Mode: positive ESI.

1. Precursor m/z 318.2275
283.1897:19 "C16H27O4+ (loss of H2O + NH3)"
271.1963:14
265.1793:37 "C16H25O3+ (loss of 2 H2O + NH3)"
253.1875:9
247.1690:11 "C16H23O2+ (loss of H9NO3)"
238.1881:19
237.1848:100 "C15H25O2+ (loss of CH7NO3)"
219.1744:33 "C15H23O+ (loss of CH9NO4)"
202.1669:7
201.1636:43 "C15H21+ (loss of CH11NO5)"
173.1324:7 "C13H17+ (loss of C3H15NO5)"
153.0909:17 "C9H13O2+ (loss of C7H19NO3)"
147.1169:8 "C11H15+ (loss of C5H17NO5)"
145.1011:10 "C11H13+ (loss of C5H19NO5)"
139.0752:29 "C8H11O2+ (loss of C8H21NO3)"
137.0959:8 "C9H13O+ (loss of C7H19NO4)"
135.1167:16 "C10H15+ (loss of C6H17NO5)"
133.1012:14
131.0855:7 "C10H11+ (loss of C6H21NO5)"
123.1168:13 "C9H15+ (loss of C7H17NO5)"
121.1012:16
119.0855:10 "C9H11+ (loss of C7H21NO5)"
109.1012:28 "C8H13+"
107.0855:11 "C8H11+"
95.0855:36 "C7H11+"
93.0699:9 "C7H9+"
81.0700:27 "C6H9+"
67.0546:12 "C5H7+"
Result: Ion C16H32NO5+, likely [M+NH4]+ of C16H28O5; structure open. Confidence 0.99. Eluted at 239 s.

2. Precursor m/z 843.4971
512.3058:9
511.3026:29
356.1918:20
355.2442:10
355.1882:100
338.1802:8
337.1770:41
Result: Not annotated. Eluted at 240 s.

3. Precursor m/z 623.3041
623.3063:29 "C33H43N4O8+ (precursor)"
605.2968:29 "C33H41N4O7+ (loss of H2O)"
590.3052:34
587.2870:19 "C33H39N4O6+ (loss of 2 H2O)"
499.2257:32 "C30H31N2O5+ (loss of C3H12N2O3)"
498.2236:34
469.2166:28
468.2132:71
466.2256:32
465.2208:51
464.2179:30 "C26H30N3O5+ (loss of C7H13NO3)"
414.1776:29
305.1488:42 "C16H21N2O4+"
303.1685:24
302.1570:23
301.1541:100 "C17H21N2O3+"
300.1417:28
299.1382:92 "C17H19N2O3+"
289.1534:29 "C16H21N2O3+"
288.1439:24 "C13H22NO6+"
287.1384:31 "C16H19N2O3+"
180.1016:56 "C10H14NO2+"
168.1020:22 "C9H14NO2+"
138.0912:24 "C8H12NO+"
110.0713:20 "C5H8N3+"
84.0809:22 "C5H10N+"
81.0700:25 "C6H9+"
70.0653:19 "C4H8N+"
Result: Ion C33H43N4O8+, likely [M+H]+ of C33H42N4O8; structure open. Likely class: Tetrapyrroles and derivatives. Confidence 0.91. Eluted at 241 s.

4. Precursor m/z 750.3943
386.2264:9
385.2238:31 "C21H29N4O3+"
366.1811:24 "C21H24N3O3+"
287.1566:14
286.1547:100 "C16H20N3O2+"
268.1656:9 "C13H22N3O3+"
258.1597:39 "C15H20N3O+"
247.1434:3
241.1329:3
219.1493:3
219.1132:20 "C12H15N2O2+"
203.0890:4
202.0860:39 "C12H12NO2+"
187.0868:25 "C11H11N2O+"
180.1022:7 "C10H14NO2+"
159.0910:13 "C10H11N2+"
144.0805:4
132.0804:7 "C9H10N+"
130.0652:9 "C9H8N+"
127.0865:55 "C6H11N2O+"
120.0806:30 "C8H10N+"
107.0855:3
99.0914:3
86.0965:3
84.0808:3
72.0811:61 "C4H10N+"
70.0655:3
55.0549:3
Result: The ion is C42H52N7O6+. Likely class: Polypeptides. Confidence 0.98. Eluted at 249 s.

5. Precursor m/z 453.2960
453.2965:100 "C27H42NaO4+ (precursor)"
413.3070:10 "C27H41O3+ (loss of HNaO)"
199.1480:8 "C15H19+"
187.1478:13 "C14H19+"
185.1322:12 "C14H17+"
175.1481:10 "C13H19+"
173.1324:18 "C13H17+"
171.1169:13 "C13H15+"
161.1325:11 "C12H17+"
161.0965:9 "C11H13O+"
159.1172:20 "C12H15+"
157.1014:13 "C12H13+"
149.1319:8 "C11H17+"
149.0959:12 "C10H13O+"
147.1168:15 "C11H15+"
145.1011:20 "C11H13+"
135.1168:11 "C10H15+"
133.1011:16
131.0853:12 "C10H11+"
121.1012:22
119.0853:15 "C9H11+"
109.1013:22 "C8H13+"
107.0856:21 "C8H11+"
105.0700:11 "C8H9+"
95.0855:24 "C7H11+"
93.0700:20 "C7H9+"
81.0700:23 "C6H9+"
69.0702:9 "C5H9+"
Result: The ion is C27H42NaO4+. This ion alone may not settle the call. Confidence 0.95. Eluted at 252 s.

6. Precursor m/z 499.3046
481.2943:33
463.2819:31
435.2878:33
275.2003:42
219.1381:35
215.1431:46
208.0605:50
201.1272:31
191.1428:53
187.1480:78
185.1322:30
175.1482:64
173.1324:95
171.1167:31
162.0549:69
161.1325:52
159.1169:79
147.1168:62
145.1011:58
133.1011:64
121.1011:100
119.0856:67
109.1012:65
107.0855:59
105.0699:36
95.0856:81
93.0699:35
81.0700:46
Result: No annotation. Eluted at 260 s.

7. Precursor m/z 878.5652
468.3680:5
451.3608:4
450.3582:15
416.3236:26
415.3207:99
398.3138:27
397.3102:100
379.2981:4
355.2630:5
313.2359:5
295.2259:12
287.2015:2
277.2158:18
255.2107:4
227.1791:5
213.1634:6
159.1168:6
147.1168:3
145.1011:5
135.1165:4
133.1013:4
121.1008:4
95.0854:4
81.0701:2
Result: Unknown. Eluted at 263 s.

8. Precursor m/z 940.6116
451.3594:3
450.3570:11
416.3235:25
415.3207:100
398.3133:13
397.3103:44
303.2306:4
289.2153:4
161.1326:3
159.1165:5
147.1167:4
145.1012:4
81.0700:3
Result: No annotation. Eluted at 267 s.

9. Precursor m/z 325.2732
307.2628:27 "C20H35O2+ (loss of H2O)"
289.2520:12 "C20H33O+ (loss of 2 H2O)"
247.2424:12 "C18H31+ (loss of C2H6O3)"
215.1796:15
191.1793:14 "C14H23+ (loss of C6H14O3)"
181.1221:23 "C11H17O2+ (loss of C9H20O)"
179.1794:12 "C13H23+ (loss of C7H14O3)"
169.1222:11 "C10H17O2+ (loss of C10H20O)"
165.1636:12 "C12H21+ (loss of C8H16O3)"
163.1117:14 "C11H15O+ (loss of C9H22O2)"
151.1482:15 "C11H19+ (loss of C9H18O3)"
149.1326:14 "C11H17+ (loss of C9H20O3)"
137.1324:27 "C10H17+ (loss of C10H20O3)"
135.1167:32 "C10H15+ (loss of C10H22O3)"
123.1168:46 "C9H15+"
121.1012:61
111.1166:15 "C8H15+"
109.1012:86 "C8H13+"
107.0855:23 "C8H11+"
97.1013:26 "C7H13+"
95.0856:100 "C7H11+"
93.0699:14 "C7H9+"
83.0857:73 "C6H11+"
81.0701:75 "C6H9+"
69.0702:47 "C5H9+"
67.0546:14 "C5H7+"
57.0704:26 "C4H9+"
55.0547:15 "C4H7+"
Result: The ion is C20H37O3+. Confidence 0.99. Eluted at 278 s.

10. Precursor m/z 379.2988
379.2994:100 "C27H39O+ (precursor)"
362.2921:26
361.2894:88 "C27H37+ (loss of H2O)"
269.1895:15 "C19H25O+ (loss of C8H14)"
267.1741:62 "C19H23O+ (loss of C8H16)"
253.1942:16 "C19H25+ (loss of C8H14O)"
251.1786:24 "C19H23+ (loss of C8H16O)"
250.1706:55
249.1637:52 "C19H21+ (loss of C8H18O)"
235.1491:18 "C18H19+ (loss of C9H20O)"
227.1437:17 "C16H19O+ (loss of C11H20)"
225.1644:15 "C17H21+ (loss of C10H18O)"
209.1324:72 "C16H17+ (loss of C11H22O)"
181.1012:15 "C14H13+ (loss of C13H26O)"
171.1168:15 "C13H15+"
169.1014:16 "C13H13+"
159.1168:21 "C12H15+"
151.0756:17
145.1014:18 "C11H13+"
143.0853:16 "C11H11+"
109.1012:31 "C8H13+"
107.0859:18 "C8H11+"
105.0699:15 "C8H9+"
95.0855:31 "C7H11+"
93.0699:16 "C7H9+"
81.0700:46 "C6H9+"
69.0702:33 "C5H9+"
67.0547:17 "C5H7+"
Result: Ion formula probably C27H39O+. This ion alone may not settle the call. Confidence 0.79. Eluted at 279 s.

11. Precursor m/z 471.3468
409.3425:33
285.2420:71 "C17H33O3+ (loss of C13H14O)"
205.1590:54 "C14H21O+"
201.1635:32 "C15H21+"
187.1482:48 "C14H19+"
175.1479:62 "C13H19+"
173.1323:46 "C13H17+"
171.1170:26 "C13H15+"
161.1325:47 "C12H17+"
159.1169:61 "C12H15+"
157.1011:26 "C12H13+"
149.1326:28 "C11H17+"
147.1166:52 "C11H15+"
145.1013:41 "C11H13+"
135.1166:43 "C10H15+"
133.1012:50
131.1178:36
123.1168:28 "C9H15+"
121.1011:62
119.0854:54 "C9H11+"
114.0914:41
109.1012:67 "C8H13+"
107.0855:66 "C8H11+"
105.0699:38 "C8H9+"
95.0855:100 "C7H11+"
93.0700:30 "C7H9+"
88.0394:46
81.0701:62 "C6H9+"
Result: The ion is C30H47O4+. Confidence 0.99. Eluted at 288 s.
Chance of each structure for C30H46O4 [M+H]+: C=C(C)C1CCC2(C(=O)O)CCC3(C)C(CCC4C5(C)CCC(=O)C(C)(C)C5C(O)CC43C)C12, p=0.06; Lantic acid, CC1CCC2(C(=O)O)CCC3(C)C(=CCC4C56CCC(O)(OC5)C(C)(C)C6CCC43C)C2C1C, p=0.04; none of these, p=0.90

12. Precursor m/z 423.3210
423.3253:23 "C24H43N2O4+ (precursor)"
215.1797:13 "C16H23+"
203.1796:11 "C15H23+"
201.1635:19 "C15H21+"
189.1637:20 "C14H21+"
189.1272:34 "C13H17O+"
187.1482:21 "C14H19+"
177.1633:14 "C13H21+"
175.1481:21 "C13H19+"
173.1324:20 "C13H17+"
163.1479:12 "C12H19+"
161.1325:24 "C12H17+"
159.1171:20 "C12H15+"
157.1013:12 "C12H13+"
149.1324:21 "C11H17+"
149.0961:100 "C10H13O+"
147.1169:17 "C11H15+"
145.1011:27 "C11H13+"
135.1167:19 "C10H15+"
133.1011:23
121.1012:30
119.0855:24 "C9H11+"
109.1012:30 "C8H13+"
107.0855:30 "C8H11+"
105.0697:15 "C8H9+"
95.0855:39 "C7H11+"
93.0698:21 "C7H9+"
81.0700:27 "C6H9+"
Result: The ion is best explained as C24H43N2O4+. Eluted at 300 s.

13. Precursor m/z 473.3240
473.3226:100 "C29H45O5+ (precursor)"
201.1639:18
193.1589:33 "C13H21O+"
191.1066:26
189.1635:22 "C14H21+"
187.1482:30 "C14H19+"
185.1326:18
177.1637:26 "C13H21+"
175.1483:40 "C13H19+"
173.1326:31 "C13H17+"
161.1325:36 "C12H17+"
159.1170:30 "C12H15+"
151.0751:16 "C9H11O2+"
149.1326:21 "C11H17+"
149.0961:43 "C10H13O+"
147.1167:26 "C11H15+"
145.1011:22 "C11H13+"
135.1168:29 "C10H15+"
133.1012:39
123.1167:18 "C9H15+"
121.1012:42
119.0855:35 "C9H11+"
109.1012:48 "C8H13+"
107.0856:34 "C8H11+"
105.0699:18 "C8H9+"
95.0855:56 "C7H11+"
93.0700:21 "C7H9+"
81.0700:33 "C6H9+"
Result: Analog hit: Enoxolone | CC1(C(=O)O)CCC2(C)CCC3(C)C(=C2C1)CC(=O)C1C2(C)CCC(O)C(C)(C)C2CCC13C | [M+H]+ | delta +1.9793 | +O -CH2. Ion C29H45O5+, neutral C29H44O5. The formula is firmer than the structure. Eluted at 303 s.

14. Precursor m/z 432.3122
414.3011:8
397.3098:8
191.1066:10 "C12H15O2+"
189.1274:10
175.1116:17
168.0654:8 "C8H10NO3+"
165.0911:15 "C10H13O2+"
161.1322:9 "C12H17+"
159.1172:8 "C12H15+"
149.1320:7 "C11H17+"
147.1172:9 "C11H15+"
145.1010:8 "C11H13+"
135.1168:11 "C10H15+"
135.0806:11
133.1013:10
133.0644:11
123.1167:9 "C9H15+"
121.1012:15
121.0647:100 "C8H9O+"
119.0855:9 "C9H11+"
109.1011:16 "C8H13+"
107.0855:15 "C8H11+"
105.0698:8 "C8H9+"
97.1012:8 "C7H13+"
95.0856:25 "C7H11+"
93.0698:13 "C7H9+"
81.0700:22 "C6H9+"
69.0702:10 "C5H9+"
Result: Level 3: related to FA 18:2 amide of tyramine, with +O2 (+31.9898 Da). So [M+H]+ of C26H41NO4. The scaffold is a hypothesis. Eluted at 307 s.

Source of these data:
Organism or sample type: Mus musculus
Mass spectrometer: Q Exactive
Preparation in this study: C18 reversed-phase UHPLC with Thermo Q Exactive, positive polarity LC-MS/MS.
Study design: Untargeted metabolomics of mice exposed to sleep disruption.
Treatment: sleep disruption (group not specified)
Method: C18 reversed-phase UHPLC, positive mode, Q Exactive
Strain: C57BL/6N
Data set: ONR MouseStudy
Keywords: Sleep disruption
Accession: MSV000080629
